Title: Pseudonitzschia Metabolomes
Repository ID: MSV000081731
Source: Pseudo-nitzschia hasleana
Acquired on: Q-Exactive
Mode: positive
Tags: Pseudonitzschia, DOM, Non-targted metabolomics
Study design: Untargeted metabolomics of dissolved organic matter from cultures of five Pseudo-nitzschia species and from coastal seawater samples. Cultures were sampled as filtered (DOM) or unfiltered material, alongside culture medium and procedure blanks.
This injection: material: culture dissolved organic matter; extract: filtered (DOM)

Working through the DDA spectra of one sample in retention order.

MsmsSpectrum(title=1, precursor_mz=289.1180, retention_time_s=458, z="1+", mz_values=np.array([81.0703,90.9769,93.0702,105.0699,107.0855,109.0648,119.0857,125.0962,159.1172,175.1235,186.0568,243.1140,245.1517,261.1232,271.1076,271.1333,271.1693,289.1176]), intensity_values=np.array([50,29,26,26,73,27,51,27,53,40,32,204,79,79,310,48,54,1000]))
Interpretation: C15H17N2O4+; most likely C15H16N2O4 as [M+H]+. No structure assigned.
Peak assignments: 81.0703: C6H9+; 93.0702: C7H9+; 105.0699: C8H9+; 107.0855: C8H11+; 109.0648: C7H9O+; 119.0857: C9H11+; 125.0962: C8H13O+; 159.1172: C12H15+; 175.1235: C11H15N2+; 243.1140: C14H15N2O2+ loss of CH2O2; 261.1232: C14H17N2O3+ loss of CO; 271.1076: C15H15N2O3+ loss of H2O; 289.1176: C15H17N2O4+ (precursor)

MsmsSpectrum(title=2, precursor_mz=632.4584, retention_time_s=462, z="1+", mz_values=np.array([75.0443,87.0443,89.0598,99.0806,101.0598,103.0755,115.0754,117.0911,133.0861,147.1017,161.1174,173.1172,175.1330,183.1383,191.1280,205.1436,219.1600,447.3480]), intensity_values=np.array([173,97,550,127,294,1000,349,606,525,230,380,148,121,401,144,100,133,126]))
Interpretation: C30H66NO12+; most likely C30H62O12 as [M+NH4]+. No structure assigned. Class: Organooxygen compounds.
Peak assignments: 75.0443: C3H7O2+; 87.0443: C4H7O2+; 89.0598: C4H9O2+; 99.0806: C6H11O+; 101.0598: C5H9O2+; 103.0755: C5H11O2+; 115.0754: C6H11O2+; 117.0911: C6H13O2+; 133.0861: C6H13O3+; 147.1017: C7H15O3+; 161.1174: C8H17O3+; 173.1172: C9H17O3+; 175.1330: C9H19O3+; 183.1383: C11H19O2+; 191.1280: C9H19O4+; 205.1436: C10H21O4+; 219.1600: C11H23O4+

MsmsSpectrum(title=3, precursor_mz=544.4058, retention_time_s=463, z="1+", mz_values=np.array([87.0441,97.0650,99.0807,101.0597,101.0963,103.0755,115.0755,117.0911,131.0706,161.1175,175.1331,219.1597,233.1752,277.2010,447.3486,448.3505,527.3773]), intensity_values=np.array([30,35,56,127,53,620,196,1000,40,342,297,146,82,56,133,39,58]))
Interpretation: C26H58NO10+; most likely C26H54O10 as [M+NH4]+. No structure assigned.
Ranked candidates for C26H54O10 [M+NH4]+: CC(O)COC(C)COC(C)COC(C)COC(C)COC(C)COC(C)COC(C)COCCO (in silico) 0.15; CCOCC(O)COC(C)COC(C)COC(C)COC(C)COC(C)COC(C)COC(C)CO 0.05; CC(CO)OCC(C)OCC(C)OCC(C)OCC(C)OCC(C)OCC(C)OCC(C)OCCO (in silico) 0.05; other 0.75
Peak assignments: 99.0807: C6H11O+; 101.0597: C5H9O2+; 101.0963: C6H13O+; 103.0755: C5H11O2+; 115.0755: C6H11O2+; 117.0911: C6H13O2+; 131.0706: C6H11O3+; 161.1175: C8H17O3+; 175.1331: C9H19O3+; 219.1597: C11H23O4+; 233.1752: C12H25O4+; 277.2010: C14H29O5+; 527.3773: C26H55O10+ loss of NH3

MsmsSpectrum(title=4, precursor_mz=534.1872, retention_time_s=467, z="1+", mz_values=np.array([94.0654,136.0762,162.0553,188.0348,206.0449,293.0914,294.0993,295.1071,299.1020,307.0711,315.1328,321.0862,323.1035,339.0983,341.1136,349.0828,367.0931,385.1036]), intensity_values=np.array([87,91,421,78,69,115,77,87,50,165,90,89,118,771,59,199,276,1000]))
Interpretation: C28H28N3O8+; most likely C28H27N3O8 as [M+H]+. No structure assigned.
Peak assignments: 94.0654: C6H8N+; 136.0762: C8H10NO+; 162.0553: C9H8NO2+; 188.0348: C10H6NO3+; 206.0449: C10H8NO4+; 293.0914: C17H13N2O3+; 295.1071: C17H15N2O3+; 299.1020: C16H15N2O4+; 307.0711: C17H11N2O4+; 321.0862: C18H13N2O4+; 323.1035: C18H15N2O4+; 339.0983: C18H15N2O5+; 341.1136: C18H17N2O5+; 349.0828: C19H13N2O5+; 367.0931: C19H15N2O6+; 385.1036: C19H17N2O7+

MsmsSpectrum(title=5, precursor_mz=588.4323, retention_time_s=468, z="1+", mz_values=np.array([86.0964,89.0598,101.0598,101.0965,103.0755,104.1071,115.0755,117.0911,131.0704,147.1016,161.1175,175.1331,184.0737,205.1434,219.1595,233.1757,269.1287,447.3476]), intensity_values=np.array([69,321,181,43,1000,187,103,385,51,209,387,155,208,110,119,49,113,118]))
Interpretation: C28H62NO11+; most likely C28H58O11 as [M+NH4]+. No structure assigned. Class: Organooxygen compounds.
Peak assignments: 89.0598: C4H9O2+; 101.0598: C5H9O2+; 101.0965: C6H13O+; 103.0755: C5H11O2+; 115.0755: C6H11O2+; 117.0911: C6H13O2+; 131.0704: C6H11O3+; 147.1016: C7H15O3+; 161.1175: C8H17O3+; 175.1331: C9H19O3+; 184.0737: C9H12O4+•; 205.1434: C10H21O4+; 219.1595: C11H23O4+; 233.1757: C12H25O4+

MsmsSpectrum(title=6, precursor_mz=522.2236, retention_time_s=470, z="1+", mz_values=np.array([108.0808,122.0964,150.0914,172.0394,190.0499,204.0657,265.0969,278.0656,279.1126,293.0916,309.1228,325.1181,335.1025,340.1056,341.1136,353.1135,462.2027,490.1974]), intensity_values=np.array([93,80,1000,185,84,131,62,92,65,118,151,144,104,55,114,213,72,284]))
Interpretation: C28H32N3O7+; most likely C28H31N3O7 as [M+H]+. No structure assigned.
Peak assignments: 108.0808: C7H10N+; 122.0964: C8H12N+; 150.0914: C9H12NO+; 172.0394: C10H6NO2+; 190.0499: C10H8NO3+; 204.0657: C11H10NO3+; 265.0969: C16H13N2O2+; 278.0656: C13H12NO6+; 279.1126: C17H15N2O2+; 293.0916: C17H13N2O3+; 309.1228: C18H17N2O3+; 325.1181: C18H17N2O4+; 335.1025: C19H15N2O4+; 341.1136: C18H17N2O5+; 353.1135: C19H17N2O5+; 462.2027: C26H28N3O5+ loss of C2H4O2; 490.1974: C27H28N3O6+ loss of CH4O

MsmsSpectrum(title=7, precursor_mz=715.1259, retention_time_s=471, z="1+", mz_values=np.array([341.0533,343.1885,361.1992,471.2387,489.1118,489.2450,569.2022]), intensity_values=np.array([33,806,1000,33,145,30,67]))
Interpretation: Not annotated.

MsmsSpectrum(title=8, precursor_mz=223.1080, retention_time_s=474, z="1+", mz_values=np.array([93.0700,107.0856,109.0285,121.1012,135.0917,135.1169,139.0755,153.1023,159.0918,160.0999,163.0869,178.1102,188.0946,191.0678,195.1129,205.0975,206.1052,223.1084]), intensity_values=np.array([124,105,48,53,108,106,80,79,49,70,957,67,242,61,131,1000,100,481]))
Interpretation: C11H15N2O3+; most likely C11H14N2O3 as [M+H]+. No structure assigned.
Peak assignments: 93.0700: C7H9+; 107.0856: C8H11+; 109.0285: C6H5O2+; 121.1012: C9H13+; 135.0917: C8H11N2+ loss of C3H4O3; 135.1169: C10H15+ loss of CN2O3; 139.0755: C8H11O2+ loss of C3H4N2O; 153.1023: C8H13N2O+ loss of C3H2O2; 159.0918: C10H11N2+ loss of CH2O2 + H2O; 163.0869: C9H11N2O+ loss of C2H4O2; 188.0946: C11H12N2O+•; 195.1129: C10H15N2O2+ loss of CO; 205.0975: C11H13N2O2+ loss of H2O; 223.1084: C11H15N2O3+ (precursor)

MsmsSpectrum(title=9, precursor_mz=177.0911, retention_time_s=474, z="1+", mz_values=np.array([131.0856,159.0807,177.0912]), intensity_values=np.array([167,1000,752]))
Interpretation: The ion is C11H13O2+.
Peak assignments: 131.0856: C10H11+ loss of CH2O2; 159.0807: C11H11O+ loss of H2O; 177.0912: C11H13O2+ (precursor)

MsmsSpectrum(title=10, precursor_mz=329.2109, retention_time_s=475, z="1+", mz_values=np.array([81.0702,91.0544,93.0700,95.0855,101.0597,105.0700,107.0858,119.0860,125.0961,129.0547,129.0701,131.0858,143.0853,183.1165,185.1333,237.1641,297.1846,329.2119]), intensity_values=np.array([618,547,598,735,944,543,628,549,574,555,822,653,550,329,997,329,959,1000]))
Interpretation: The ion is C21H29O3+.
Peak assignments: 81.0702: C6H9+; 91.0544: C7H7+; 93.0700: C7H9+; 95.0855: C7H11+; 101.0597: C5H9O2+; 105.0700: C8H9+; 107.0858: C8H11+; 119.0860: C9H11+; 125.0961: C8H13O+; 129.0547: C6H9O3+; 129.0701: C10H9+; 131.0858: C10H11+; 143.0853: C11H11+; 183.1165: C14H15+; 185.1333: C14H17+; 237.1641: C18H21+ loss of C3H8O3; 297.1846: C20H25O2+ loss of CH4O; 329.2119: C21H29O3+ (precursor)

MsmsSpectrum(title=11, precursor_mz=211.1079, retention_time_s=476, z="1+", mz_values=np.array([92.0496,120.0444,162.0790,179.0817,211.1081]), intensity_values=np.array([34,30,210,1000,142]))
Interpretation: C10H15N2O3+; most likely C10H14N2O3 as [M+H]+. No structure assigned.
Peak assignments: 162.0790: C9H10N2O+•; 179.0817: C9H11N2O2+ loss of CH4O; 211.1081: C10H15N2O3+ (precursor)

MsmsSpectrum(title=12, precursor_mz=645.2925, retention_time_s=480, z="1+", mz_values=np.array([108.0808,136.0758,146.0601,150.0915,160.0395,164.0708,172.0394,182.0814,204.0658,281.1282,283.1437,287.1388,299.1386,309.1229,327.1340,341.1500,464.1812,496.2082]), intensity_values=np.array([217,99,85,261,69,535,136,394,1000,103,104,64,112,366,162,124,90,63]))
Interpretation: C35H41N4O8+; most likely C35H40N4O8 as [M+H]+. No structure assigned. Class: Tetrapyrroles and derivatives.
Ranked candidates for C35H40N4O8 [M+H]+: CCc1c(Cc2[nH]c3c(c2C)C(=O)C(C(=O)OC)C3c2[nH]c(CC3NC(=O)C(C4CO4)=C3C)c(C)c2CCC(=O)O)[nH]c(C=O)c1C (in silico) 0.13; C=CC1=C(C)C(Cc2[nH]c(C3c4[nH]c(Cc5[nH]c(C=O)c(C)c5CCO)c(C)c4C(=O)C3C(=O)OC)c(CCC(=O)O)c2C)NC1=O 0.09; other 0.78
Peak assignments: 108.0808: C7H10N+; 136.0758: C8H10NO+; 146.0601: C9H8NO+; 150.0915: C9H12NO+; 160.0395: C9H6NO2+; 164.0708: C9H10NO2+; 172.0394: C10H6NO2+; 182.0814: C9H12NO3+; 204.0658: C11H10NO3+; 281.1282: C17H17N2O2+; 283.1437: C17H19N2O2+; 287.1388: C16H19N2O3+; 299.1386: C17H19N2O3+; 309.1229: C18H17N2O3+; 327.1340: C18H19N2O4+; 341.1500: C19H21N2O4+; 464.1812: C25H26N3O6+; 496.2082: C26H30N3O7+

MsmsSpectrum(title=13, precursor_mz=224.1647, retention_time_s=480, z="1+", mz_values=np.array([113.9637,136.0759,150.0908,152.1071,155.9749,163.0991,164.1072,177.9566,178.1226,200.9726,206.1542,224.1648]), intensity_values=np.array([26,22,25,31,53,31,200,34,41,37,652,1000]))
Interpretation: C13H22NO2+; most likely C13H21NO2 as [M+H]+. No structure assigned.
Peak assignments: 152.1071: C9H14NO+ loss of C4H8O; 164.1072: C10H14NO+ loss of C3H8O; 178.1226: C11H16NO+ loss of C2H6O; 206.1542: C13H20NO+ loss of H2O; 224.1648: C13H22NO2+ (precursor)

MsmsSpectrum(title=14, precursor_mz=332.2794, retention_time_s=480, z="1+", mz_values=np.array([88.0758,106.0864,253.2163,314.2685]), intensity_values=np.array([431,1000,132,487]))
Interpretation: C18H38NO4+; most likely C18H37NO4 as [M+H]+. No structure assigned. Class: Fatty Acyls.
Ranked candidates for C18H37NO4 [M+H]+: O=C(CCCCCCCCCCCCCO)N(CCO)CCO (in silico) 0.07; CCCCCCC(O)CCCCCCC(=O)N(CCO)CCO (in silico) 0.03; other 0.90
Peak assignments: 88.0758: C4H10NO+; 106.0864: C4H12NO2+; 253.2163: C16H29O2+ loss of C2H9NO2; 314.2685: C18H36NO3+ loss of H2O

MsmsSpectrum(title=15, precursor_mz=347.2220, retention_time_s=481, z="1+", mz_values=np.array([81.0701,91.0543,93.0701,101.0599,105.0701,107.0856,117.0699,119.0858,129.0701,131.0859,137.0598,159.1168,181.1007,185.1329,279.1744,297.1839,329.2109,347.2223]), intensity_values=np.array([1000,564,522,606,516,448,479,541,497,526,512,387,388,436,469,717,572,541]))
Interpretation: The ion is C21H31O4+.
Peak assignments: 81.0701: C6H9+; 91.0543: C7H7+; 93.0701: C7H9+; 101.0599: C5H9O2+; 105.0701: C8H9+; 107.0856: C8H11+; 117.0699: C9H9+; 119.0858: C9H11+; 129.0701: C10H9+; 131.0859: C10H11+; 137.0598: C8H9O2+; 159.1168: C12H15+; 181.1007: C14H13+; 185.1329: C14H17+; 279.1744: C20H23O+ loss of CH8O3; 329.2109: C21H29O3+ loss of H2O; 347.2223: C21H31O4+ (precursor)

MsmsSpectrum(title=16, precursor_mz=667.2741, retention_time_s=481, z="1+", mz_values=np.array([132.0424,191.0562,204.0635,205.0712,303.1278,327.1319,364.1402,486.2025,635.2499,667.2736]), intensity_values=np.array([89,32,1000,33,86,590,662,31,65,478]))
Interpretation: C35H40N4NaO8+; most likely C35H40N4O8 as [M+Na]+. No structure assigned. Class: Tetrapyrroles and derivatives. Another ion of the same compound would help confirm this.
Peak assignments: 132.0424: C6H7NNaO+; 204.0635: C9H11NNaO3+; 303.1278: C9H20N4NaO6+; 327.1319: C16H20N2NaO4+; 364.1402: C18H22NO7+; 635.2499: C34H36N4NaO7+ loss of CH4O; 667.2736: C35H40N4NaO8+ (precursor)

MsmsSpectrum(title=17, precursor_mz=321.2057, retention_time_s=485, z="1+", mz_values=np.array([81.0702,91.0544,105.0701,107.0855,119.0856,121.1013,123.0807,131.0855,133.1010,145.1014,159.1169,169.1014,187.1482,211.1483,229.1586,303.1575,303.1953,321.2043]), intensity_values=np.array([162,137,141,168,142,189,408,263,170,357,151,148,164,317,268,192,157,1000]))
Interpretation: No confident match or formula.

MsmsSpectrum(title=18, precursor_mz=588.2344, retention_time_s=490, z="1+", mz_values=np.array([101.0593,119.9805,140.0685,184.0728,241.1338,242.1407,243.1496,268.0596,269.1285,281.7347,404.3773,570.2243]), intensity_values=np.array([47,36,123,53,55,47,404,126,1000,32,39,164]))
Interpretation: Unknown.

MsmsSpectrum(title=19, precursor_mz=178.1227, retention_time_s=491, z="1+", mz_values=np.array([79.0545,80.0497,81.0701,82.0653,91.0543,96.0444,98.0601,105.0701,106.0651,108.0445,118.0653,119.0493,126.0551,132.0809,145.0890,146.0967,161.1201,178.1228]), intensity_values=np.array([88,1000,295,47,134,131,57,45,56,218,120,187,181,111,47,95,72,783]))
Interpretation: The ion is C11H16NO+.
Peak assignments: 79.0545: C6H7+ loss of C5H9NO; 80.0497: C5H6N+ loss of C6H10O; 81.0701: C6H9+ loss of C5H7NO; 82.0653: C5H8N+ loss of C6H8O; 91.0543: C7H7+ loss of C4H9NO; 96.0444: C5H6NO+ loss of C6H10; 98.0601: C5H8NO+ loss of C6H8; 105.0701: C8H9+ loss of C3H7NO; 106.0651: C7H8N+ loss of C4H8O; 108.0445: C6H6NO+ loss of C5H10; 118.0653: C8H8N+ loss of C3H8O; 119.0493: C8H7O+ loss of C3H9N; 132.0809: C9H10N+ loss of C2H6O; 146.0967: C10H12N+ loss of CH4O; 178.1228: C11H16NO+ (precursor)

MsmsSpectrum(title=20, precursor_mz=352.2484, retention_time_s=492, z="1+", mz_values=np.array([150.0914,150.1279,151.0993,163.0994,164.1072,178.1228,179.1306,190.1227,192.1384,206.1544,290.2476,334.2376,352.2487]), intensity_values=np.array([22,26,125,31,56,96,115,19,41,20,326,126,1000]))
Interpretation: The ion is C20H34NO4+.
Peak assignments: 150.0914: C9H12NO+; 150.1279: C10H16N+; 151.0993: C9H13NO+•; 164.1072: C10H14NO+; 178.1228: C11H16NO+; 179.1306: C11H17NO+•; 190.1227: C12H16NO+; 192.1384: C12H18NO+; 206.1544: C13H20NO+; 290.2476: C19H32NO+ loss of CH2O3; 334.2376: C20H32NO3+ loss of H2O; 352.2487: C20H34NO4+ (precursor)

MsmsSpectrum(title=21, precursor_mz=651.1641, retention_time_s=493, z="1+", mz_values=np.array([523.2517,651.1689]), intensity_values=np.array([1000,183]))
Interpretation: No confident match or formula.

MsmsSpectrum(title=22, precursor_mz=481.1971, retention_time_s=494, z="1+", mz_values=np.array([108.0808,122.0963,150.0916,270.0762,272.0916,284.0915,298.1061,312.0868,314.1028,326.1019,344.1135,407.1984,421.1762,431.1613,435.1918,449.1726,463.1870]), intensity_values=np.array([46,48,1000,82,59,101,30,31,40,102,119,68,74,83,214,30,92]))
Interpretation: C26H29N2O7+; most likely C26H28N2O7 as [M+H]+. No structure assigned.
Peak assignments: 108.0808: C7H10N+; 122.0963: C8H12N+; 150.0916: C9H12NO+; 270.0762: C15H12NO4+; 272.0916: C15H14NO4+; 284.0915: C16H14NO4+; 326.1019: C18H16NO5+; 344.1135: C18H18NO6+; 407.1984: C24H27N2O4+ loss of C2H2O3; 421.1762: C24H25N2O5+ loss of C2H4O2; 431.1613: C25H23N2O5+ loss of CH6O2; 435.1918: C25H27N2O5+ loss of CH2O2; 463.1870: C26H27N2O6+ loss of H2O

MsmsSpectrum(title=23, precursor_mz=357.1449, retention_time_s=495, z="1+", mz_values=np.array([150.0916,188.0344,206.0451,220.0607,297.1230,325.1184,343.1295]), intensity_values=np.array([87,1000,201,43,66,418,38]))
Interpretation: Ion formula probably C19H21N2O5+.
Peak assignments: 150.0916: C9H12NO+; 188.0344: C10H6NO3+; 206.0451: C10H8NO4+; 220.0607: C11H10NO4+; 297.1230: C17H17N2O3+ loss of C2H4O2; 325.1184: C18H17N2O4+ loss of CH4O

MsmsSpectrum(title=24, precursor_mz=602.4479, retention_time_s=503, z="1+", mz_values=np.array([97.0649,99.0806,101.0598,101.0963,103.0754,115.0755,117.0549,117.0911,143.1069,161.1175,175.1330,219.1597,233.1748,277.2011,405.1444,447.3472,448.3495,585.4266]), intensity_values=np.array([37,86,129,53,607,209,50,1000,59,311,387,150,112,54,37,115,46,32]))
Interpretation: C29H64NO11+; most likely C29H60O11 as [M+NH4]+. No structure assigned.
Peak assignments: 99.0806: C6H11O+; 101.0598: C5H9O2+; 101.0963: C6H13O+; 103.0754: C5H11O2+; 115.0755: C6H11O2+; 117.0549: C5H9O3+; 117.0911: C6H13O2+; 143.1069: C8H15O2+; 161.1175: C8H17O3+; 175.1330: C9H19O3+; 219.1597: C11H23O4+; 233.1748: C12H25O4+; 277.2011: C14H29O5+

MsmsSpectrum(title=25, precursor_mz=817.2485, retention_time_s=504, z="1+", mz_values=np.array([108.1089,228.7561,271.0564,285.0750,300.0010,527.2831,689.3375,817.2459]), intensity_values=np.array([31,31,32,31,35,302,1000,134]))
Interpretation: Unknown.

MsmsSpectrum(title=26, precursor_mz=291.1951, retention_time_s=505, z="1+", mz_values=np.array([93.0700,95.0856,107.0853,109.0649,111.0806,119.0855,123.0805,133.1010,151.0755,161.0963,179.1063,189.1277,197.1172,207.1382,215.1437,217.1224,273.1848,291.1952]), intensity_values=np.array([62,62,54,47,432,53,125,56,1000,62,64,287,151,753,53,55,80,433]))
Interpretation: The ion is C18H27O3+.
Peak assignments: 93.0700: C7H9+; 95.0856: C7H11+; 107.0853: C8H11+; 109.0649: C7H9O+; 111.0806: C7H11O+; 119.0855: C9H11+; 123.0805: C8H11O+; 133.1010: C10H13+; 151.0755: C9H11O2+; 161.0963: C11H13O+; 179.1063: C11H15O2+; 189.1277: C13H17O+; 197.1172: C11H17O3+ loss of C7H10; 207.1382: C13H19O2+ loss of C5H8O; 215.1437: C15H19O+ loss of C3H8O2; 217.1224: C14H17O2+ loss of C4H10O; 273.1848: C18H25O2+ loss of H2O; 291.1952: C18H27O3+ (precursor)

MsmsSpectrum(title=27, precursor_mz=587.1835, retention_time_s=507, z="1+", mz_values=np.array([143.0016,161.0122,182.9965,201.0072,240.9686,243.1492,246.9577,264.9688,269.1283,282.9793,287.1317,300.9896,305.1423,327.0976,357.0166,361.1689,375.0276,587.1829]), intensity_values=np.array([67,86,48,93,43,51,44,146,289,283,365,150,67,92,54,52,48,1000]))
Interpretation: Unknown.

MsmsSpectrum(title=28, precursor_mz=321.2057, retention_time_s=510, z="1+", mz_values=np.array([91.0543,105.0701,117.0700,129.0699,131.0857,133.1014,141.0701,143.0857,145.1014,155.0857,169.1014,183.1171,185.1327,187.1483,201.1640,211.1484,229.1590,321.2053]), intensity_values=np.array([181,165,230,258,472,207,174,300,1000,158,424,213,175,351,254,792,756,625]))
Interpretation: The ion is C19H29O4+.
Peak assignments: 91.0543: C7H7+; 105.0701: C8H9+; 117.0700: C9H9+; 129.0699: C10H9+; 131.0857: C10H11+; 133.1014: C10H13+; 141.0701: C11H9+; 143.0857: C11H11+; 145.1014: C11H13+; 155.0857: C12H11+; 169.1014: C13H13+; 185.1327: C14H17+; 187.1483: C14H19+; 201.1640: C15H21+; 211.1484: C16H19+; 229.1590: C16H21O+ loss of C3H8O3; 321.2053: C19H29O4+ (precursor)

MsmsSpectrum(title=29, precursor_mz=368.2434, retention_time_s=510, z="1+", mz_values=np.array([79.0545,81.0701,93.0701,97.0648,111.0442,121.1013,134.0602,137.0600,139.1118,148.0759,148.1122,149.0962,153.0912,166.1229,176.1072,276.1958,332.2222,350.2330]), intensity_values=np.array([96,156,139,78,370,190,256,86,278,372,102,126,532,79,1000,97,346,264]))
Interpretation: The ion is C20H34NO5+.
Peak assignments: 79.0545: C6H7+; 81.0701: C6H9+; 93.0701: C7H9+; 97.0648: C6H9O+; 111.0442: C6H7O2+; 121.1013: C9H13+; 134.0602: C8H8NO+; 137.0600: C8H9O2+; 139.1118: C9H15O+; 148.0759: C9H10NO+; 148.1122: C10H14N+; 149.0962: C10H13O+; 153.0912: C9H13O2+; 166.1229: C10H16NO+; 176.1072: C11H14NO+; 276.1958: C17H26NO2+ loss of C3H8O3; 332.2222: C20H30NO3+ loss of 2 H2O; 350.2330: C20H32NO4+ loss of H2O
